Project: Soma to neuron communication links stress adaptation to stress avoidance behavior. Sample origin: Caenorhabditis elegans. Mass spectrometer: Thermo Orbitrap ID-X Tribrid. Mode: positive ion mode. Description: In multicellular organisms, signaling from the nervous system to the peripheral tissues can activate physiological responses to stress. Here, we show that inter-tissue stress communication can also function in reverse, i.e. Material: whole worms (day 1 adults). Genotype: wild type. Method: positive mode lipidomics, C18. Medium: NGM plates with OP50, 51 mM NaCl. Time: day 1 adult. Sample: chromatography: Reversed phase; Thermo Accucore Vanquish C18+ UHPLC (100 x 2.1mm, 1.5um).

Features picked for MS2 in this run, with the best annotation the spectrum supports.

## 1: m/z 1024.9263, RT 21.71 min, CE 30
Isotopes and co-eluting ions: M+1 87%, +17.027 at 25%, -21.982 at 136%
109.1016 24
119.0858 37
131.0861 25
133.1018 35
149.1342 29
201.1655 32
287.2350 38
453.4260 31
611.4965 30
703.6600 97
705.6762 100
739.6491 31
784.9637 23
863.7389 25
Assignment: Ion formula probably C66H122NO6+.
Fragment ions: 705.6762 C46H89O4+; 703.6600 C46H87O4+; 133.1018 C10H13+; 131.0861 C10H11+; 119.0858 C9H11+; 109.1016 C8H13+

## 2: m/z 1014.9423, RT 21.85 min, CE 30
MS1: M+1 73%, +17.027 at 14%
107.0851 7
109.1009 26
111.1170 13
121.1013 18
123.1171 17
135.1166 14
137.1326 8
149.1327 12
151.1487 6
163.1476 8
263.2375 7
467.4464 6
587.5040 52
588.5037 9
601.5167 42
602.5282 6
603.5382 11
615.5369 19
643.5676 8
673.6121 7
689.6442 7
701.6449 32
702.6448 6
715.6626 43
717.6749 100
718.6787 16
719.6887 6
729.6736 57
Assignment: Level 3: TG 62:3 | C65H120O6 | [M+NH4]+.
Fragment ions: 729.6736 C48H89O4+; 719.6887 C47H91O4+; 717.6749 C47H89O4+; 701.6449 C46H85O4+; 689.6442 C45H85O4+; 673.6121 C44H81O4+; 601.5167 C39H69O4+; 587.5040 C38H67O4+; 467.4464 C30H59O3+; 163.1476 C12H19+; 151.1487 C11H19+; 149.1327 C11H17+; 137.1326 C10H17+; 135.1166 C10H15+; 123.1171 C9H15+; 121.1013 C9H13+; 111.1170 C8H15+; 109.1009 C8H13+; 107.0851 C8H11+

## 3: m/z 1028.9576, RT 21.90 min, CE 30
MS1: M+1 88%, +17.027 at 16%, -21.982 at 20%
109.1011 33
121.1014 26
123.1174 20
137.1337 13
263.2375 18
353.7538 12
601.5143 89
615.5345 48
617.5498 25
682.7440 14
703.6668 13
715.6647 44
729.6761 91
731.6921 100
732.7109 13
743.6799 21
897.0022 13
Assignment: C66H126NO6+; most likely C66H122O6 as [M+NH4]+. No structure assigned. Likely class: Glycerolipids. (p = 0.93).
Fragment ions: 731.6921 C48H91O4+; 729.6761 C48H89O4+; 617.5498 C40H73O4+; 615.5345 C40H71O4+; 263.2375 C18H31O+; 123.1174 C9H15+; 121.1014 C9H13+; 109.1011 C8H13+

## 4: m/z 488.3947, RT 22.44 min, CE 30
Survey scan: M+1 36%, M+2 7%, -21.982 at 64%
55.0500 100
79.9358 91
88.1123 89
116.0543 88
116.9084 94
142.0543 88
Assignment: Not annotated.

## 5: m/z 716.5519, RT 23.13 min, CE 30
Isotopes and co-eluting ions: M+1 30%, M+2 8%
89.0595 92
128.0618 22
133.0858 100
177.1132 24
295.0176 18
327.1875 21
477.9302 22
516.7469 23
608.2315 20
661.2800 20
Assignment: The ion is C36H78NO12+. Likely class: Organooxygen compounds. (p = 0.92).
Fragment ions: 133.0858 C6H13O3+; 128.0618 C10H8+•; 89.0595 C4H9O2+
